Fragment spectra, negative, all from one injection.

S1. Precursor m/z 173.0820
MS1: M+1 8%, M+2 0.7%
173.0809 / 50.9% (C8H13O4- precursor)
129.0913 / 5.5% (C7H13O2- (loss of CO2))
128.8772 / 21.6%
111.0807 / 100.0% (C7H11O- (loss of CH2O3))
109.0652 / 5.7% (C7H9O- (loss of CH2O2 + H2O))
93.0339 / 14.5%
83.0496 / 15.5% (C5H7O- (loss of C3H6O3))
Result: C8H14O4, seen as [M-H]-. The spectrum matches Suberic acid, O=C(O)CCCCCCC(=O)O (MSI level 2). Lipid shorthand: FA 8:1;O2. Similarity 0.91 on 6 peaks. Observed at 7.9 min. CE 35.

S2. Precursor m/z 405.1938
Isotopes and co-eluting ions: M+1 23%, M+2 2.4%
329.1748 / 100.0% (C20H25O4- (*C(=O)C1(O)CCC2C3CCC4=CC(=O)CCC4(C)C3C(=O)CC21C))
311.1643 / 8.6% (C20H23O3- (loss of C2H6O4))
301.1800 / 22.0% (C19H25O3- (*C1(O)CCC2C3CCC4=CC(=O)CCC4(C)C3C(=O)CC21C))
137.0602 / 14.0% (C8H9O2-)
Result: [M+HCOO]-, C21H28O5, O=C1CC2(C)C(CCC2(O)C(=O)CO)C2CCC3=CC(=O)CCC3(C)C12, Cortisone [level 2] Regioisomers cannot be ruled out by MS2. Observed at 8.9 min. CE 35.

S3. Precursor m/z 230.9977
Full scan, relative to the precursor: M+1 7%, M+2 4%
230.9962 / 9.9% (C8H7O6S- precursor)
151.0394 / 100.0% (C8H7O3- (loss of SO3))
136.0160 / 14.5% (C7H4O3-•)
92.0263 / 12.9% (C6H4O-•)
Result: Likely formula C8H8O6S ([M-H]-, ion C8H7O6S-). (p = 1.00). Observed at 9.0 min. CE 35.
Structure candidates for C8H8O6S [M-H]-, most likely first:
  methyl-4-hydroxybenzoate O-sulfate, COC(=O)c1ccc(OS(=O)(=O)O)cc1: 49%
  Vanillin-4-sulfate, COc1cc(C=O)ccc1OS(=O)(=O)O: 4%
  COC(=O)c1cccc(OS(=O)(=O)O)c1 (in silico): 3%
  none of these: 44%

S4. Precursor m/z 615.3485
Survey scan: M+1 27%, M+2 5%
615.3444 / 100.0% (C26H47N8O9- precursor)
597.3355 / 2.0% (C26H45N8O8- (loss of H2O))
585.3347 / 8.3% (C25H45N8O8- (loss of CH2O))
571.3177 / 8.8% (C24H43N8O8- (loss of C2H4O))
553.3101 / 1.8% (C24H41N8O7- (loss of C2H6O2))
541.3075 / 33.1% (C23H41N8O7- (loss of C3H6O2))
524.2812 / 6.7% (C23H38N7O7- (loss of C3H9NO2))
499.2873 / 2.5% (C22H39N6O7-)
494.2706 / 1.7% (C22H36N7O6-)
413.2861 / 1.7%
398.2864 / 1.5%
356.2646 / 5.3% (C17H34N5O3-)
285.2025 / 2.1% (C12H25N6O2-)
258.1441 / 1.6% (C11H20N3O4-)
243.1812 / 5.3% (C11H23N4O2-)
240.1342 / 1.6% (C11H18N3O3-)
237.1342 / 1.7%
228.1341 / 21.4% (C10H18N3O3-)
210.1236 / 24.5% (C10H16N3O2-)
186.1238 / 4.4% (C8H16N3O2-)
181.0972 / 1.5% (C9H13N2O2-)
173.0919 / 3.7% (C7H13N2O3-)
168.1134 / 3.4% (C8H14N3O-)
155.0815 / 1.8% (C7H11N2O2-)
129.1025 / 4.2% (C6H13N2O-)
126.0551 / 1.8% (C6H8NO2-)
115.0504 / 3.1% (C4H7N2O2-)
74.0240 / 2.5% (C2H4NO2-)
Result: Likely formula C26H48N8O9 ([M-H]-, ion C26H47N8O9-). (p = 0.97). Observed at 7.2 min. CE 35.

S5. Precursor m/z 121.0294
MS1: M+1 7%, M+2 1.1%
121.0287 / 100.0% (C7H5O2- precursor)
93.0339 / 5.4% (C6H5O- (loss of CO))
92.0262 / 23.0% (C6H4O-•)
84.0480 / 3.3%
68.9681 / 2.8%
53.9418 / 3.4%
51.9951 / 2.5% (C3O-•)
Result: The ion is C7H5O2-. (p = 1.00). Observed at 7.8 min. CE 35.

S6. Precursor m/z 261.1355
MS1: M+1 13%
261.1335 / 34.1% (C12H21O6- precursor)
193.0478 / 6.3%
187.0969 / 93.7% (C9H15O4- (loss of C3H6O2))
182.0288 / 4.1%
162.0231 / 10.0%
161.0149 / 4.9%
146.9227 / 23.3%
130.9390 / 8.1%
125.0966 / 100.0% (C8H13O-)
123.0810 / 4.8% (C8H11O-)
102.9330 / 78.2%
100.9331 / 8.1%
97.0653 / 8.9% (C6H9O-)
86.9492 / 4.0%
Result: The ion is C12H21O6-. (p = 1.00). Observed at 8.3 min. CE 35.

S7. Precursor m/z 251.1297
207.1020 / 100.0% (C12H15O3- (loss of C2H4O))
189.1278 / 7.2% (C13H17O- (loss of CH2O3))
179.1071 / 70.9% (C11H15O2- (loss of C3H4O2))
150.0316 / 11.4% (C8H6O3-•)
122.0368 / 27.5% (C7H6O2-•)
109.0290 / 39.1% (C6H5O2-)
81.0341 / 6.3% (C5H5O-)
Result: Likely formula C14H20O4 ([M-H]-, ion C14H19O4-). (p = 0.96). Observed at 9.3 min. CE 35.
Structure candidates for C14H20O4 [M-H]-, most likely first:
  Frequentin, CCCC=CC=CC1CC(O)C(O)C(=O)C1C=O: 30%
  CC1CCCCC2C(=O)C=CC(O)C2CC(=O)O1: 13%
  Violaceoid F, CCCCCC=CC1=C(CO)C(=O)C2OC2C1O: 3%
  none of these: 54%

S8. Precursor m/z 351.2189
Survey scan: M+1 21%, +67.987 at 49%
351.2168 / 31.4% (C20H31O5- precursor)
333.2056 / 48.5% (C20H29O4- (loss of H2O))
315.1958 / 49.9% (C20H27O3- (loss of 2 H2O))
294.7204 / 8.9%
271.2061 / 100.0% (C19H27O- (loss of CH4O4))
235.1337 / 15.7% (C14H19O3-)
212.7882 / 7.9%
207.1026 / 7.9% (C12H15O3-)
189.1279 / 49.3% (C13H17O-)
179.9940 / 7.7%
167.1068 / 7.3%
118.9460 / 7.7%
113.0966 / 11.6% (C7H13O-)
109.0652 / 9.2% (C7H9O-)
87.0082 / 11.6%
59.9640 / 8.1%
Result: [M-H]- of C20H32O5. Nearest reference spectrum Prostaglandin E2, CCCCCC(O)C=CC1C(O)CC(=O)C1CC=CCCCC(=O)O; the fit is partial, so an isomer is as likely. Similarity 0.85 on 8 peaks. Observed at 9.3 min. CE 35.

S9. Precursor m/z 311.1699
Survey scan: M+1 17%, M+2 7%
311.1677 / 100.0% (C17H27O3S- precursor)
197.0273 / 1.6% (C9H9O3S-)
184.0192 / 4.7% (C8H8O3S-•)
183.0114 / 32.0% (C8H7O3S-)
181.0707 / 1.3%
174.9554 / 13.3%
158.9780 / 2.1%
146.9605 / 7.0%
Result: The ion is C17H27O3S-. (p = 1.00). Observed at 9.0 min. CE 35.

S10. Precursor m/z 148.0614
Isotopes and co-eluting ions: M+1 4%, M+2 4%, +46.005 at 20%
120.0658 / 100.0% (C4H10NO3- (loss of CO))
82.0298 / 14.7% (C4H4NO- (loss of CH6O3))
72.9264 / 12.8%
70.0292 / 62.6% (C3H4NO- (loss of C2H6O3))
67.0055 / 12.9% (C3HNO-•)
Result: Ion formula probably C5H10NO4-. (p = 0.84). Observed at 7.5 min. CE 35.

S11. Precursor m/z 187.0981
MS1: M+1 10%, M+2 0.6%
187.0968 / 52.2% (C9H15O4- precursor)
125.0966 / 100.0% (C8H13O- (loss of CH2O3))
123.0810 / 8.3% (C8H11O- (loss of CH2O2 + H2O))
97.0654 / 13.3% (C6H9O- (loss of C3H6O3))
Result: Best structure, with high confidence: Azelaic acid, O=C(O)CCCCCCCC(=O)O (C9H16O4, [M-H]-). (p = 0.91). Observed at 8.5 min. CE 35.
Structure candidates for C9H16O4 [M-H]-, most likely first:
  Azelaic acid, O=C(O)CCCCCCCC(=O)O: 91%
  none of these: 9%

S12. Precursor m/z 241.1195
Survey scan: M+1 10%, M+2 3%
241.1179 / 99.1% (C11H17N2O4- precursor)
212.2216 / 10.9%
203.9695 / 7.5%
197.1284 / 100.0% (C10H17N2O2- (loss of CO2))
194.9042 / 18.2%
150.9146 / 59.7%
145.0607 / 27.7% (C5H9N2O3- (loss of C6H8O))
141.8625 / 7.6%
141.1022 / 20.2% (C7H13N2O-)
130.0864 / 17.5% (C6H12NO2-)
127.0503 / 10.8% (C5H7N2O2-)
120.9684 / 8.3%
104.9530 / 20.7%
82.0290 / 34.4% (C4H4NO-)
78.9584 / 18.1%
55.0456 / 8.7%
Result: Likely formula C11H18N2O4 ([M-H]-, ion C11H17N2O4-). (p = 0.95). Observed at 7.3 min. CE 35.
Structure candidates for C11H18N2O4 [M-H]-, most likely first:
  Pyroglutamylleucine, CC(C)CC(NC(=O)C1CCC(=O)N1)C(=O)O: 35%
  PyroglutamylIsoleucine, CCC(C)C(NC(=O)C1CCC(=O)N1)C(=O)O: 5%
  none of these: 60%

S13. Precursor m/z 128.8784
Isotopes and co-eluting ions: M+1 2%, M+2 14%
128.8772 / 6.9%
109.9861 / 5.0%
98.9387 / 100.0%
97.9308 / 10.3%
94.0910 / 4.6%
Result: Not annotated. Observed at 9.5 min. CE 35.

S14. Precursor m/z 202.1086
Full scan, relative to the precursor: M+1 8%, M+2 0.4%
202.1073 / 100.0% (C9H16NO4- precursor)
158.1177 / 22.0% (C8H16NO2- (loss of CO2))
148.8666 / 1.9%
140.1069 / 5.4% (C8H14NO- (loss of CH2O3))
130.0866 / 28.0% (C6H12NO2- (loss of C3H4O2))
128.0345 / 2.2% (C5H6NO3- (loss of C4H10O))
126.8801 / 2.3%
125.8723 / 26.7%
116.9278 / 13.1%
114.0916 / 4.5% (C6H12NO- (loss of C3H4O3))
99.9249 / 2.5%
88.0396 / 2.3% (C3H6NO2-)
64.9741 / 1.9%
Result: Likely formula C9H17NO4 ([M-H]-, ion C9H16NO4-). (p = 0.93). Observed at 8.0 min. CE 35.

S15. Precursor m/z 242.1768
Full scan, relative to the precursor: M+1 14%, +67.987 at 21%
242.1755 / 100.0% (C13H24NO3- precursor)
225.1489 / 35.8% (C13H21O3- (loss of NH3))
224.1649 / 5.3% (C13H22NO2- (loss of H2O))
198.1856 / 1.5% (C12H24NO- (loss of CO2))
181.1591 / 34.0% (C12H21O- (loss of CH3NO2))
Result: Likely formula C13H25NO3 ([M-H]-, ion C13H24NO3-). (p = 1.00). Observed at 9.3 min. CE 35.
Structure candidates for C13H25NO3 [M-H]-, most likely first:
  13-amino-13-oxotridecanoic acid, NC(=O)CCCCCCCCCCCC(=O)O (in silico): 17%
  none of these: 83%

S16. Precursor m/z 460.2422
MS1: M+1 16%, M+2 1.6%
460.2391 / 100.0% (C19H34N5O8- precursor)
442.2296 / 3.5% (C19H32N5O7- (loss of H2O))
430.2283 / 45.1% (C18H32N5O7- (loss of CH2O))
412.2187 / 5.7% (C18H30N5O6- (loss of CH4O2))
400.2180 / 13.2% (C17H30N5O6- (loss of C2H4O2))
368.2281 / 2.9%
356.2268 / 2.9%
299.2073 / 5.6% (C14H27N4O3-)
269.1246 / 3.7%
264.1707 / 5.0% (C14H22N3O2-)
259.1396 / 2.5% (C10H19N4O4-)
242.1857 / 14.4% (C12H24N3O2-)
229.1287 / 2.8% (C9H17N4O3-)
217.8591 / 2.6%
211.1187 / 3.5%
187.1078 / 5.8% (C8H15N2O3-)
186.1233 / 3.2% (C8H16N3O2-)
169.0971 / 3.3% (C8H13N2O2-)
160.0716 / 8.2% (C5H10N3O3-)
148.8101 / 2.9%
142.0611 / 3.9% (C5H8N3O2-)
130.0864 / 13.1% (C6H12NO2-)
130.0614 / 19.4% (C4H8N3O2-)
129.1020 / 2.5% (C6H13N2O-)
113.0348 / 2.9% (C4H5N2O2-)
87.0081 / 2.8% (C3H3O3-)
82.9820 / 2.5%
73.0400 / 2.7% (C2H5N2O-)
Result: The ion is C19H34N5O8-. (p = 0.99). Observed at 7.4 min. CE 35.

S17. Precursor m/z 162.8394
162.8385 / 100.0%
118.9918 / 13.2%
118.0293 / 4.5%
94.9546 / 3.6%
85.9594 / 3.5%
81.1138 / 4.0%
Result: No confident match or formula. Observed at 9.2 min. CE 35.

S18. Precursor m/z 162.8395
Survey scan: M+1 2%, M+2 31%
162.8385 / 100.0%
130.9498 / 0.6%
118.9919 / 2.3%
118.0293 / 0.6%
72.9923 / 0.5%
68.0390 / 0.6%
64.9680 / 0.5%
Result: Not annotated. Observed at 9.4 min. CE 35.

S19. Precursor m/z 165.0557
165.0550 / 11.1% (C9H9O3- precursor)
147.0441 / 32.0% (C9H7O2- (loss of H2O))
136.9315 / 19.7%
121.0287 / 100.0% (C7H5O2- (loss of C2H4O))
120.9068 / 6.1%
119.0495 / 10.6% (C8H7O- (loss of CH2O2))
108.9365 / 9.2%
96.9690 / 33.6%
96.9594 / 39.2%
78.9584 / 36.9%
72.9925 / 5.8% (C2HO3- (loss of C7H8))
Result: The ion is C9H9O3-. (p = 1.00). Observed at 7.8 min. CE 35.

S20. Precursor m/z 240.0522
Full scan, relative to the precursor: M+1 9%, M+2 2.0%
240.0507 / 91.2% (C10H10NO6- precursor)
222.0401 / 43.0% (C10H8NO5- (loss of H2O))
204.0291 / 5.0% (C10H6NO4- (loss of 2 H2O))
196.0608 / 100.0% (C9H10NO4- (loss of CO2))
179.0582 / 56.3% (C9H9NO3-•)
151.0397 / 7.2% (C8H7O3- (loss of C2H3NO3))
150.1933 / 4.6%
149.8403 / 4.7%
148.8092 / 8.8%
146.0242 / 58.8%
91.1117 / 5.2%
77.0923 / 4.7%
70.9622 / 5.1%
58.8979 / 5.2%
Result: Likely formula C10H11NO6 ([M-H]-, ion C10H10NO6-). (p = 0.84). Observed at 9.1 min. CE 35.
Structure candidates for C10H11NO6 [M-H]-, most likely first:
  3-(4-hydroxy-3-methoxy-5-nitrophenyl)propanoic acid, COc1cc(CCC(=O)O)cc([N+](=O)[O-])c1O: 50%
  COc1cc(CC(=O)O)c([N+](=O)[O-])cc1OC: 9%
  3-(4-hydroxy-3-nitrophenyl)-2-methoxypropanoic acid, COC(Cc1ccc(O)c([N+](=O)[O-])c1)C(=O)O: 7%
  none of these: 34%

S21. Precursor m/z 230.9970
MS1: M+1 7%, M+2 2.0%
230.9956 / 11.9% (C8H7O6S- precursor)
151.0391 / 100.0% (C8H7O3- (loss of SO3))
136.0157 / 15.7% (C7H4O3-•)
116.9276 / 4.9%
92.0261 / 15.8% (C6H4O-•)
Result: Likely formula C8H8O6S ([M-H]-, ion C8H7O6S-). (p = 0.98). Observed at 7.6 min. CE 35.
Structure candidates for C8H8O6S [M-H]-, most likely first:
  methyl-4-hydroxybenzoate O-sulfate, COC(=O)c1ccc(OS(=O)(=O)O)cc1: 49%
  Vanillin-4-sulfate, COc1cc(C=O)ccc1OS(=O)(=O)O: 4%
  COC(=O)c1cccc(OS(=O)(=O)O)c1 (in silico): 3%
  none of these: 44%

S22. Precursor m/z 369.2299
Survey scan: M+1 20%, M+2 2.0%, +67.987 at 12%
369.2272 / 100.0% (C20H33O6- precursor)
351.2166 / 7.1%
289.1812 / 3.3% (C18H25O3- (loss of C2H8O3))
286.7544 / 2.2%
245.1898 / 7.3%
207.1019 / 3.7%
195.1022 / 26.5% (C11H15O3-)
191.1073 / 2.4% (C12H15O2-)
183.1020 / 5.2%
177.0915 / 3.4% (C11H13O2-)
169.0865 / 45.5% (C9H13O3-)
165.0913 / 2.5%
163.1120 / 8.4% (C11H15O-)
151.1122 / 5.1% (C10H15O-)
148.8187 / 2.5%
148.8102 / 2.7%
147.1307 / 2.1%
139.1123 / 3.1%
137.0965 / 3.5%
127.0759 / 5.6%
125.0966 / 5.6% (C8H13O-)
123.0810 / 2.3%
121.0653 / 2.4%
109.0654 / 3.4%
96.9594 / 4.2%
85.0288 / 2.3%
83.0497 / 4.4%
78.9350 / 2.1%
Result: Tentative: TXB2 (C20H34O6, [M-H]-), CCCCCC(O)C=CC1OC(O)CC(O)C1CC=CCCCC(=O)O, or a close isomer. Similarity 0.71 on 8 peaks. Observed at 9.4 min. CE 35.

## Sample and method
Source: Homo sapiens
Acquired on: Thermo Fusion Tribrid Orbitrap
This injection: treatment: none (non-IBD control); clinical group: non-IBD control; material: colon biopsy; sample source: Biopsy; factor: Control; chromatography: Reversed phase; ACQUITY UPLC CSH C18 (100 x 1 mm, 1.7 um)
Title: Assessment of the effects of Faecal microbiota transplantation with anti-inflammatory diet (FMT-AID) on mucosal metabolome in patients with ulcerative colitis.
